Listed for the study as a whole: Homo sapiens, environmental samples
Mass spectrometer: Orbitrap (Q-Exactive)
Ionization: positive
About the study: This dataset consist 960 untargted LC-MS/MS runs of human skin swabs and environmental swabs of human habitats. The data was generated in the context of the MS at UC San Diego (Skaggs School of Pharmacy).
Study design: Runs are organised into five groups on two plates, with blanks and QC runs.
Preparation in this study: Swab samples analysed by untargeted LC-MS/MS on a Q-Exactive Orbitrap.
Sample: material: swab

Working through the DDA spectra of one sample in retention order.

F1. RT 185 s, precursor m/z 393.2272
81.070   47 C6H9+
85.065   57 C5H9O+
93.070   62 C7H9+
95.050   59 C6H7O+
95.086   66 C7H11+
97.065   45 C6H9O+
99.044   97 C5H7O2+
107.086   82 C8H11+
109.065   77 C7H9O+
109.101   51 C8H13+
119.086   47 C9H11+
121.101   59
123.081   80
125.096   200
127.076   53 C7H11O2+
127.112   53 C8H15O+
133.101   58
135.080   58
145.101   50 C11H13+
149.023   53 C8H5O3+
149.096   56
153.091   45
163.112   60 C11H15O+
165.091   50 C10H13O2+
167.070   47 C9H11O3+
251.125   54
375.220   54
393.227   1000 precursor
Annotation?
Formula only (level 4): ion C22H33O6+; adduct uncertain.

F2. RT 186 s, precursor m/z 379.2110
81.070   44 C6H9+
85.065   47 C5H9O+
93.070   66 C7H9+
95.050   61 C6H7O+
95.086   66 C7H11+
97.065   52 C6H9O+
99.044   143 C5H7O2+
107.086   63 C8H11+
109.065   81 C7H9O+
111.081   68 C7H11O+
119.086   55 C9H11+
121.065   47 C8H9O+
121.101   48
123.080   75
125.060   46 C7H9O2+
125.096   104
127.075   47 C7H11O2+
127.112   43 C8H15O+
133.101   45
135.080   64
149.096   64
153.091   55
163.112   45 C11H15O+
165.091   48 C10H13O2+
209.117   81 C12H17O3+ (loss of C9H14O3)
321.167   52
363.184   56
379.210   1000 precursor
Best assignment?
Ion C21H31O6+, likely [M+H]+ of C21H30O6; structure open. (p = 0.76)

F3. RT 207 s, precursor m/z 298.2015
81.070   142 C6H9+
83.086   84 C6H11+
93.070   122 C7H9+
95.050   83 C6H7O+
95.086   109 C7H11+
97.101   133 C7H13+
99.044   128 C5H7O2+ (loss of C11H21NO2)
99.081   145 C6H11O+ (loss of C10H17NO3)
107.049   236 C7H7O+ (loss of C9H21NO3)
107.086   119 C8H11+ (loss of C8H17NO4)
109.065   303 C7H9O+ (loss of C9H19NO3)
109.101   113 C8H13+ (loss of C8H15NO4)
111.081   308 C7H11O+ (loss of C9H17NO3)
123.080   122
125.096   210
126.091   79 C7H12NO+ (loss of C9H16O3)
127.075   103 C7H11O2+ (loss of C9H17NO2)
133.065   346 C9H9O+ (loss of C7H19NO3)
134.068   133
153.091   86
154.122   174 C9H16NO+ (loss of C7H12O3)
172.133   202 C9H18NO2+ (loss of C7H10O2)
174.102   106
189.114   111
222.148   81 C13H20NO2+ (loss of C3H8O2)
263.163   126 C16H23O3+ (loss of H2O + NH3)
280.190   120 C16H26NO3+ (loss of H2O)
298.201   1000 precursor
Annotation?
Tentative composition C16H28NO4+. (p = 0.80)

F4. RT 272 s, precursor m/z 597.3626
81.070   80 C6H9+
83.050   56 C5H7O+
83.086   60 C6H11+
93.070   90 C7H9+
95.050   71 C6H7O+
95.086   83 C7H11+
97.102   111 C7H13+
99.044   78 C5H7O2+
107.086   120 C8H11+
109.065   72 C7H9O+
109.101   66 C8H13+
111.081   78 C7H11O+
123.080   80
125.096   240
127.075   57 C7H11O2+
133.101   72
135.080   59
139.075   93 C8H11O2+
149.096   74
153.091   74
165.091   60 C10H13O2+
167.070   66 C9H11O3+
167.107   55 C10H15O2+
189.114   119
211.094   55
227.127   198 C12H19O4+
353.230   60
597.367   1000 precursor
Identity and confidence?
Tentative composition C32H53O10+. Another ion of the same compound would help confirm this. (p = 0.79)

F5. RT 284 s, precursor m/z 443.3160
81.070   702 C6H9+
93.070   688 C7H9+
95.051   320
95.086   829 C7H11+
97.065   367 C6H9O+
99.044   784 C5H7O2+
99.082   321
105.070   437 C8H9+
107.086   1000 C8H11+
109.065   378 C7H9O+
109.101   882 C8H13+
111.081   385 C7H11O+
119.087   416
121.101   817
123.080   440
125.096   737
127.112   845 C8H15O+
133.103   488
135.080   310
135.117   432 C10H15+
147.117   432 C11H15+
149.096   439
151.114   352
155.109   366
227.131   314
407.294   383 C28H39O2+ (loss of 2 H2O)
425.305   631 C28H41O3+ (loss of H2O)
443.320   348 precursor
What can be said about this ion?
Formula only (level 4): ion C28H43O4+; adduct uncertain.

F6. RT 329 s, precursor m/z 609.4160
81.070   288 C6H9+
83.086   191 C6H11+
93.070   242 C7H9+
95.086   455 C7H11+
97.102   133 C7H13+
105.070   220 C8H9+
107.086   385 C8H11+
109.101   345 C8H13+
119.086   259 C9H11+
121.101   275
123.117   176 C9H15+
125.096   194
133.101   236
135.080   146
135.117   161 C10H15+
137.132   269 C10H17+
145.101   167 C11H13+
147.117   197 C11H15+
149.096   139
151.112   124 C10H15O+
157.103   133
159.117   142 C12H15+
175.148   144 C13H19+
229.159   131 C16H21O+
435.326   164 C30H43O2+ (loss of C8H14O4)
591.405   260 C38H55O5+ (loss of H2O)
592.410   130 C38H56O5+•
609.417   1000 precursor
Best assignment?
Tentative composition C38H57O6+. (p = 0.64)

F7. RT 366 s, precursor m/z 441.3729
81.070   34 C6H9+
83.087   14
93.070   17 C7H9+
95.086   59 C7H11+
107.086   35 C8H11+
109.101   43 C8H13+
119.086   21 C9H11+
121.101   37
123.117   32 C9H15+
133.101   22
135.117   40 C10H15+
137.132   18 C10H17+
147.117   18 C11H15+
149.096   32
149.132   22 C11H17+
159.119   16
161.132   18 C12H17+
163.148   17 C12H19+
175.148   19 C13H19+
177.163   23 C13H21+
189.164   27 C14H21+
191.179   22 C14H23+
215.183   16
233.190   34 C16H25O+
235.169   26 C15H23O2+
287.236   40 C20H31O+ (loss of C10H18O)
423.364   18
441.372   1000 precursor
Which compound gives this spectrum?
[M+H]+ of 11-oxo-alpha-amyrin (C30H48O2); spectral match. CC1CCC2(C)CCC3(C)C(=CC(=O)C4C5(C)CCC(O)C(C)(C)C5CCC43C)C2C1C. Class: Lipids and lipid-like molecules / Prenol lipids.

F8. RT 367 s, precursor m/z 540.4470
81.070   104 C6H9+
83.087   63
85.078   61
85.102   170 C6H13+
87.045   62
89.060   1000
90.064   56
93.071   79
95.087   77
97.103   77
107.087   75
109.103   67
111.082   139
117.093   52
121.102   53
123.118   52
125.097   52
133.086   608
153.092   52
167.108   64
177.112   193
193.125   61
209.119   52
285.283   60
327.201   116 C14H31O8+
409.100   89
447.355   61
523.418   112 C28H59O8+ (loss of NH3)
Identity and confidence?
Ion C28H62NO8+, likely [M+NH4]+ of C28H58O8; structure open. Likely class: Organooxygen compounds. (p = 0.93).
Structure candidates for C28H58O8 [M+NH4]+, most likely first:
  52% CCCCCCCCCCCCCCOCCOCCOCCOCCOCCOCCOCCO
  48% none of these
